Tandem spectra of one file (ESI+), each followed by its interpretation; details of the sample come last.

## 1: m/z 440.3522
m_z=440.3531 | i=100 | assignment=precursor
m_z=380.3315 | i=45 | assignment=C27H42N+ (C2H4O2 lost)
m_z=98.0913 | i=26
m_z=381.3341 | i=15
m_z=126.1260 | i=2 | assignment=C8H16N+
m_z=382.3376 | i=2
What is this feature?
Likely formula C29H45NO2 ([M+H]+, ion C29H46NO2+). Confidence 0.98. Observed at 17.0 min.
Candidates for C29H45NO2 [M+H]+, with the chance of each: CC(=O)OC1CCC2(C)C(=CCC3C2CCC2(C)C3CC3C2C(C)C2CCC(C)CN23)C1: 10% | CC(=O)OC1CC2C3CC=C4CC=CCC4(C)C3CCC2(C)C1C(C)C1CCC(C)CN1 (in silico): 3% | other: 87%

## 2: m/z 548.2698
m_z=345.1582 | i=100
m_z=531.2471 | i=63 | assignment=C21H35N6O10+ (NH3 lost)
m_z=359.1658 | i=47
m_z=548.2739 | i=32 | assignment=precursor
m_z=327.1492 | i=30 | assignment=C10H23N4O8+
m_z=346.1712 | i=26
m_z=341.1637 | i=24
m_z=445.2051 | i=23 | assignment=C17H29N6O8+
m_z=427.1890 | i=18
m_z=431.1834 | i=18
m_z=259.1060 | i=17
m_z=363.1645 | i=16
m_z=273.1366 | i=16
m_z=155.0689 | i=15
m_z=169.0868 | i=14 | assignment=C9H13O3+
m_z=360.1653 | i=14
m_z=411.2809 | i=11
m_z=101.0576 | i=10
m_z=546.3102 | i=10
m_z=110.0597 | i=10 | assignment=C6H8NO+
m_z=545.4488 | i=9
m_z=432.1957 | i=9
What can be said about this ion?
Formula only (level 4): ion C21H38N7O10+; adduct uncertain. Observed at 21.8 min.

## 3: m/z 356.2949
m_z=356.2929 | i=100 | assignment=precursor
m_z=339.2703 | i=40 | assignment=C24H35O+ (NH3 lost)
m_z=321.2557 | i=18 | assignment=C24H33+ (H2O + NH3 lost)
m_z=340.2522 | i=13
m_z=91.0449 | i=12
m_z=119.0847 | i=11 | assignment=C9H11+
m_z=107.0827 | i=10
m_z=322.2592 | i=7
m_z=105.0685 | i=7 | assignment=C8H9+
m_z=109.1069 | i=7
m_z=95.0769 | i=5
m_z=340.1166 | i=5
m_z=311.2801 | i=4
m_z=338.1764 | i=4
m_z=260.1945 | i=4
m_z=120.0373 | i=3
m_z=354.1469 | i=3
m_z=283.1971 | i=3
m_z=339.1584 | i=3
m_z=341.2288 | i=2
m_z=305.1830 | i=2
m_z=252.0634 | i=2
Which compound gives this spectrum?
Ion formula C24H38NO+; adduct and structure open. Another ion of the same compound would help confirm this. Confidence 0.92. Observed at 15.6 min.

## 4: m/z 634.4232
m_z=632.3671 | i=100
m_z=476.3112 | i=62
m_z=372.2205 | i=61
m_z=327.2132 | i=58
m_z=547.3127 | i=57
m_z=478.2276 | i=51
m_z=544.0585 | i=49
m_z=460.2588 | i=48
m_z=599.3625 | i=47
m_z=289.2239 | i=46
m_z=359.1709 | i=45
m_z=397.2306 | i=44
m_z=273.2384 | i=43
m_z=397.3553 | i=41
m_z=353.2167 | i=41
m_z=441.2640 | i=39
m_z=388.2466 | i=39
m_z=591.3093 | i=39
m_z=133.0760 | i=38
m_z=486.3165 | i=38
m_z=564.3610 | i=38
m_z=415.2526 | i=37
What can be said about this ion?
No confident match or formula. Observed at 22.0 min.

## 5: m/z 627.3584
m_z=285.2412 | i=100 | assignment=C17H33O3+
m_z=303.2516 | i=87 | assignment=C17H35O4+
m_z=286.2440 | i=20
m_z=304.2582 | i=14
Which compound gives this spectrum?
Ion formula C29H55O14+; adduct and structure open. Another ion of the same compound would help confirm this. Confidence 0.94. Observed at 18.9 min.

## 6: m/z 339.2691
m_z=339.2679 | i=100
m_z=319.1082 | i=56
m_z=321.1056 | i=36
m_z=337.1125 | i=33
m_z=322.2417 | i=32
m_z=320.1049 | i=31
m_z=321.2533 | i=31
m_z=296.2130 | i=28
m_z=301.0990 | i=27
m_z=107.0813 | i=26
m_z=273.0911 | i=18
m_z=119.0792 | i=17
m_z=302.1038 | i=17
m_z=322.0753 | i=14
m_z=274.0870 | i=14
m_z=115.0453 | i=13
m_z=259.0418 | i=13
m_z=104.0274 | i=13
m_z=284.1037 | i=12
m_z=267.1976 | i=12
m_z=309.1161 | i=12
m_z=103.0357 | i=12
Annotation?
No confident match or formula. Observed at 17.2 min.

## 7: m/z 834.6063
m_z=355.2632 | i=100 | assignment=C24H35O2+
m_z=426.3221 | i=65 | assignment=C24H44NO5+
m_z=356.2663 | i=62
m_z=427.3251 | i=45
m_z=373.2728 | i=40 | assignment=C24H37O3+
m_z=818.5851 | i=38 | assignment=C47H80NO10+ (CH4 lost)
m_z=374.2775 | i=25
m_z=817.5792 | i=19 | assignment=C48H81O10+ (NH3 lost)
m_z=819.5895 | i=16
m_z=357.2703 | i=10
m_z=428.3271 | i=9
m_z=800.5740 | i=6 | assignment=C47H78NO9+ (CH6O lost)
m_z=337.2514 | i=6 | assignment=C24H33O+
m_z=375.2768 | i=5
m_z=391.2800 | i=4
Best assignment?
Ion formula C48H84NO10+; adduct and structure open. Likely class: Steroids and steroid derivatives. Confidence 0.97. Observed at 16.5 min.

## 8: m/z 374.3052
m_z=356.2943 | i=100 | assignment=C24H38NO+ (H2O lost)
m_z=339.2688 | i=36 | assignment=C24H35O+ (H2O + NH3 lost)
m_z=357.2954 | i=29
m_z=321.2571 | i=14 | assignment=C24H33+ (2 H2O + NH3 lost)
m_z=340.2712 | i=9
m_z=105.0671 | i=9
m_z=107.0828 | i=6
m_z=119.0833 | i=6
m_z=100.0718 | i=5
m_z=322.2617 | i=4
Annotation?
Ion formula C24H40NO2+; adduct and structure open. Likely class: Steroids and steroid derivatives. Confidence 0.99. Observed at 15.7 min.
Candidates, with the chance of each: CC(CCC(N)=O)C1CCC2C3CC=C4CC(O)CCC4(C)C3CCC12C as [M+H]+: 30% | CC(CCC(N)=O)C1CCC2C3CCC4CC(O)CCC4(C)C3CC(O)C12C as [M+H-H2O]+: 12% | other: 58%

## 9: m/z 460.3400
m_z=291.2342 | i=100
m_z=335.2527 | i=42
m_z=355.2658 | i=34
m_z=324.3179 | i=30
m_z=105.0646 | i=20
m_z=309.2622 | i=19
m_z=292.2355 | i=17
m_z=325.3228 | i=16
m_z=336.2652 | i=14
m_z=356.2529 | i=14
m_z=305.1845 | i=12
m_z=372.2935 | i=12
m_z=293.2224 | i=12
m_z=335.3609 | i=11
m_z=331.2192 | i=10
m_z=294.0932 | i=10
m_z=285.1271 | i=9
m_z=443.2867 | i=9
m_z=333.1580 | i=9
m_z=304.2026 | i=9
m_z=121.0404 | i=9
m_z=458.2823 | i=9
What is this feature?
No confident match or formula. Observed at 23.6 min.

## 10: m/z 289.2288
m_z=289.2278 | i=100 | assignment=precursor
m_z=287.2096 | i=11
m_z=271.2148 | i=1 | assignment=C18H27N2+ (H2O lost)
m_z=119.0246 | i=1
m_z=121.0362 | i=1
m_z=133.0384 | i=1 | assignment=C7H5N2O+
m_z=272.2119 | i=1
m_z=91.0429 | i=1
m_z=101.0150 | i=1
What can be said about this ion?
Precursor ion composition C18H29N2O+; no structure assigned. Observed at 22.2 min.

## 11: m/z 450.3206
m_z=414.3004 | i=100 | assignment=C26H40NO3+ (2 H2O lost)
m_z=415.3031 | i=27
m_z=339.2668 | i=22 | assignment=C24H35O+
m_z=321.2577 | i=9 | assignment=C24H33+
m_z=107.0827 | i=7
m_z=105.0674 | i=6
m_z=340.2716 | i=5
m_z=416.3063 | i=5
m_z=119.0840 | i=5 | assignment=C9H11+
Best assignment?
Ion formula C26H44NO5+; adduct and structure open. Likely class: Steroids and steroid derivatives. Confidence 1.00. Observed at 17.3 min.

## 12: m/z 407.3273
m_z=372.2897 | i=100 | assignment=C24H38NO2+ (H2O + NH3 lost)
m_z=355.2656 | i=58
m_z=390.2993 | i=53 | assignment=C24H40NO3+ (NH3 lost)
m_z=337.2521 | i=42 | assignment=C19H33N2O3+ (C5H10 lost)
m_z=354.2775 | i=38 | assignment=C24H36NO+ (2 H2O + NH3 lost)
m_z=373.2912 | i=23
m_z=391.3007 | i=12
m_z=356.2678 | i=12
m_z=338.2564 | i=9
m_z=105.0670 | i=8 | assignment=C3H9N2O2+
m_z=119.0825 | i=7 | assignment=C4H11N2O2+
m_z=319.2438 | i=7
m_z=107.0853 | i=6 | assignment=C8H11+
m_z=109.0995 | i=5 | assignment=C8H13+
Identity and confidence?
Ion formula C24H43N2O3+; adduct and structure open. Likely class: Steroids and steroid derivatives. Confidence 1.00. Observed at 15.8 min.

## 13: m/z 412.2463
m_z=271.2267 | i=100 | assignment=C16H31O3+
m_z=333.1024 | i=30
m_z=272.2337 | i=16
m_z=351.1908 | i=10 | assignment=C16H32O6P+ (C2H7NO lost)
m_z=305.1054 | i=7
m_z=334.1046 | i=6
Which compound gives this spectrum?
Lipid: LPE 13:0 (C18H38NO7P, [M+H]+). Observed at 17.6 min.

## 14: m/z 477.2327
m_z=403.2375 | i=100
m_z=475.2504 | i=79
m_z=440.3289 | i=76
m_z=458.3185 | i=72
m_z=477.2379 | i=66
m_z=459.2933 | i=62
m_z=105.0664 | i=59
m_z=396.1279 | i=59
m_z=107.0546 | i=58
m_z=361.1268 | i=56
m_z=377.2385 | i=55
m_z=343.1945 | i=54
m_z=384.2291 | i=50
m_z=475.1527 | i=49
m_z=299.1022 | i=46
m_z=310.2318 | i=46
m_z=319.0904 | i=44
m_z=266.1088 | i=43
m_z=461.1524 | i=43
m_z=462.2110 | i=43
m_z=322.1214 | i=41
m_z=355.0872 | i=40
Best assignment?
No annotation. Observed at 18.1 min.

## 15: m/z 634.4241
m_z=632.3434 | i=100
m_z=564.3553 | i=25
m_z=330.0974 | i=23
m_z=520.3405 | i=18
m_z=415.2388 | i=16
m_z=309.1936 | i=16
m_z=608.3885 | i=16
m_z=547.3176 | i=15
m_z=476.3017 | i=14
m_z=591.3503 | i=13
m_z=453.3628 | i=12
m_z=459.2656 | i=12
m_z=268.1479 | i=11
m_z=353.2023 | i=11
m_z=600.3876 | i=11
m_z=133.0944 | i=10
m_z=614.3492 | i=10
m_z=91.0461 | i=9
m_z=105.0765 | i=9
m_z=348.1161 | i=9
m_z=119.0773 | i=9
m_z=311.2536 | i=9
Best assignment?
No annotation. Observed at 22.0 min.

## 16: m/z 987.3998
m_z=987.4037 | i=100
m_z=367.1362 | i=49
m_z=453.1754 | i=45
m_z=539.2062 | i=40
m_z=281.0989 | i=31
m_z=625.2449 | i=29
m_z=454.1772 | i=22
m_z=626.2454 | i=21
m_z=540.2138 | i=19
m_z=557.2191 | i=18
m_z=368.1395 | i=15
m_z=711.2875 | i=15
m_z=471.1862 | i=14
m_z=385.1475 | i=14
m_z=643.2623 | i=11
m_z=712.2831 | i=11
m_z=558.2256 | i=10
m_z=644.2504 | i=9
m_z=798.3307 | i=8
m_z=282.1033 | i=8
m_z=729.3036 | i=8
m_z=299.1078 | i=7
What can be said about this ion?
Likely formula C44H68O23 ([M+Na]+, ion C44H68NaO23+). Likely class: Carboxylic acids and derivatives. Confidence 0.94. Observed at 21.1 min.
Candidates for C44H68O23 [M+Na]+, with the chance of each: CC(O)CC(=O)OC(C)CC(=O)OC(C)CC(=O)OC(C)CC(=O)OC(C)CC(=O)OC(C)CC(=O)OC(C)CC(=O)OC(C)CC(=O)OC(C)CC(=O)OC(C)CC(=O)OC(C)CC(=O)O (in silico): 20% | other: 80%

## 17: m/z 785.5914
m_z=357.2798 | i=100 | assignment=C24H37O2+
m_z=358.2822 | i=39
m_z=375.2898 | i=21 | assignment=C24H39O3+
m_z=376.2937 | i=8
m_z=785.5925 | i=7 | assignment=precursor
m_z=339.2683 | i=6 | assignment=C24H35O+
m_z=359.2851 | i=5
Annotation?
Ion formula C48H81O8+; adduct and structure open. Likely class: Steroids and steroid derivatives. Confidence 1.00. Observed at 20.4 min.
Candidates for C24H40O4 [2M+H]+, with the chance of each: ChenoDeoxyCholic acid, CC(CCC(=O)O)C1CCC2C3C(O)CC4CC(O)CCC4(C)C3CCC12C: 30% | Hyodeoxycholic acid, CC(CCC(=O)O)C1CCC2C3CC(O)C4CC(O)CCC4(C)C3CCC12C: 6% | other: 64%

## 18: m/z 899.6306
m_z=451.3242 | i=100
m_z=450.3220 | i=78 | assignment=C26H44NO5+
m_z=415.3035 | i=62
m_z=414.2983 | i=61 | assignment=C26H40NO3+
m_z=452.3255 | i=42
m_z=433.3130 | i=23
m_z=416.3031 | i=22 | assignment=C22H42NO6+
m_z=432.3148 | i=18
m_z=340.2702 | i=15
m_z=339.2710 | i=14 | assignment=C24H35O+
m_z=434.3147 | i=12
m_z=321.2536 | i=8 | assignment=C19H33N2O2+
m_z=322.2613 | i=7 | assignment=C16H36NO5+
m_z=341.2701 | i=4 | assignment=C20H37O4+
Annotation?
Ion formula C52H87N2O10+; adduct and structure open. Likely class: Steroids and steroid derivatives. Confidence 1.00. Observed at 17.4 min.

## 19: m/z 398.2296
m_z=257.2098 | i=100 | assignment=C15H29O3+
m_z=381.2498 | i=81
m_z=396.3041 | i=62
m_z=380.2089 | i=31
m_z=353.0901 | i=24
m_z=337.1916 | i=17
m_z=382.2592 | i=17
m_z=379.1660 | i=16
m_z=109.0907 | i=15
m_z=103.0472 | i=14
m_z=363.2607 | i=13
m_z=98.9747 | i=13
m_z=334.2452 | i=12
m_z=105.0671 | i=12
m_z=258.2159 | i=12
m_z=383.0942 | i=11
m_z=98.0956 | i=11 | assignment=C6H12N+
m_z=361.2231 | i=11
m_z=378.1248 | i=11
m_z=120.0473 | i=10
m_z=321.0831 | i=10
m_z=135.0905 | i=9
What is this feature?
Lipid: LPE 12:0 (C17H36NO7P, [M+H]+). Observed at 16.3 min.

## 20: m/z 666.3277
m_z=666.3305 | i=100 | assignment=precursor
m_z=345.1540 | i=21 | assignment=C16H25O8+
m_z=431.1927 | i=14 | assignment=C20H31O10+
m_z=449.1995 | i=12 | assignment=C20H33O11+
m_z=535.2421 | i=9 | assignment=C24H39O13+
m_z=363.1637 | i=7
m_z=517.2251 | i=6 | assignment=C24H37O12+
m_z=327.1402 | i=6 | assignment=C23H19O2+
m_z=346.1490 | i=5 | assignment=C15H24NO8+
m_z=621.2725 | i=3 | assignment=C28H45O15+ (C2H7N lost)
m_z=603.2593 | i=3 | assignment=C28H43O14+ (C2H9NO lost)
m_z=432.1966 | i=3
m_z=450.2067 | i=2
m_z=536.2355 | i=2 | assignment=C23H38NO13+
m_z=277.1183 | i=2
m_z=412.2610 | i=2
m_z=369.3511 | i=2 | assignment=C27H45+
m_z=518.2430 | i=2
m_z=347.1565 | i=1
m_z=650.2784 | i=1
m_z=155.0691 | i=1 | assignment=C8H11O3+
m_z=279.1734 | i=1 | assignment=C20H23O+
Annotation?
Ion formula C30H52NO15+; adduct and structure open. Confidence 0.91. Observed at 16.9 min.

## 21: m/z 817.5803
m_z=355.2632 | i=100 | assignment=C24H35O2+
m_z=373.2749 | i=93 | assignment=C24H37O3+
m_z=356.2667 | i=62
m_z=374.2767 | i=59
m_z=800.5728 | i=15
m_z=817.5803 | i=12 | assignment=precursor
m_z=391.2837 | i=10 | assignment=C24H39O4+
m_z=357.2693 | i=9
m_z=375.2783 | i=9
m_z=799.5741 | i=6 | assignment=C48H79O9+ (H2O lost)
m_z=801.5786 | i=5
m_z=392.2861 | i=5
m_z=337.2509 | i=5 | assignment=C24H33O+
m_z=782.5639 | i=4
What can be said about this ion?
Best ion formula, uncertain: C48H81O10+. Confidence 0.72. Observed at 16.5 min.

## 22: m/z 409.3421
m_z=356.2944 | i=100 | assignment=C24H38NO+ (2 H2O + NH3 lost)
m_z=357.2969 | i=27
m_z=339.2677 | i=24 | assignment=C19H35N2O3+ (C5H10 lost)
m_z=374.3046 | i=9 | assignment=C24H40NO2+ (H2O + NH3 lost)
m_z=107.0828 | i=8 | assignment=C3H11N2O2+
m_z=321.2562 | i=7 | assignment=C19H33N2O2+ (C5H12O lost)
m_z=105.0672 | i=7 | assignment=C3H9N2O2+
m_z=119.0827 | i=7 | assignment=C4H11N2O2+
m_z=100.0705 | i=6
m_z=340.2712 | i=6
m_z=121.0985 | i=5 | assignment=C4H13N2O2+
m_z=133.0988 | i=5 | assignment=C5H13N2O2+
m_z=135.1143 | i=4 | assignment=C5H15N2O2+
Annotation?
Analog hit: ChenoDeoxyCholic acid | CC(CCC(=O)O)C1CCC2C3C(O)CC4CC(O)CCC4(C)C3CCC12C | [M+NH4]+ | delta -0.9840 | +HN -O. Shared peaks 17, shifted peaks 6. That gives C24H41NO3 ([M+NH4]+). Reads as O replaced by NH (such as acid to amide). Treat the relationship as a lead only. Observed at 17.2 min.

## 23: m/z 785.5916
m_z=357.2791 | i=100 | assignment=C24H37O2+
m_z=358.2809 | i=41
m_z=375.2829 | i=13
m_z=339.2799 | i=5
m_z=359.2862 | i=5
m_z=407.2851 | i=4
m_z=376.2905 | i=4
Which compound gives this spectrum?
Neutral formula C24H40O4 ([2M+H]+); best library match Deoxycholic acid, SMILES CC(CCC(=O)O)C1CCC2C3CCC4CC(O)CCC4(C)C3CC(O)C12C. Alternative with the same formula: ChenoDeoxyCholic acid (CC(CCC(=O)O)C1CCC2C3C(O)CC4CC(O)CCC4(C)C3CCC12C). Belongs to Steroids and steroid derivatives. Observed at 19.9 min.

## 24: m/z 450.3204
m_z=414.2992 | i=100 | assignment=C26H40NO3+ (2 H2O lost)
m_z=415.2999 | i=25
m_z=339.2690 | i=16 | assignment=C24H35O+
m_z=321.2554 | i=6 | assignment=C24H33+
m_z=107.0821 | i=6
m_z=416.3030 | i=5
m_z=432.3116 | i=5 | assignment=C26H42NO4+ (H2O lost)
m_z=105.0668 | i=5
m_z=288.1974 | i=4 | assignment=C18H26NO2+
m_z=340.2714 | i=4
Annotation?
[M+H]+ of C26H43NO5: Glycoursodeoxycholic acid, CC(CCC(=O)NCC(=O)O)C1CCC2C3C(O)CC4CC(O)CCC4(C)C3CCC12C, or an isomer much like it. Likely class: Steroids and steroid derivatives. Confidence 0.99. Observed at 16.8 min.
Candidates for C26H43NO5 [M+H]+, with the chance of each: glycodeoxycholic acid, CC(CCC(=O)NCC(=O)O)C1CCC2C3CCC4CC(O)CCC4(C)C3CC(O)C12C: 30% | Glycoursodeoxycholic acid, CC(CCC(=O)NCC(=O)O)C1CCC2C3C(O)CC4CC(O)CCC4(C)C3CCC12C: 5% | other: 65%

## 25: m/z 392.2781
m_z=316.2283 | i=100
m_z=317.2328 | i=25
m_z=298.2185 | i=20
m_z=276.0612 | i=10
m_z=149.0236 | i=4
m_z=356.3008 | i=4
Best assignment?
Not annotated. Observed at 22.2 min.

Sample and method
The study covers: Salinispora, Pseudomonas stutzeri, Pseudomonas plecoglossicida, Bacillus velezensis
Acquired on: micrOTOF-Q II
Preparation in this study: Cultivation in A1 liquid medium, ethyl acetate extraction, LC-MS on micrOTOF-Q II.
Run details: medium: A1 liquid medium; material: culture extract; extract: ethyl acetate
Dataset: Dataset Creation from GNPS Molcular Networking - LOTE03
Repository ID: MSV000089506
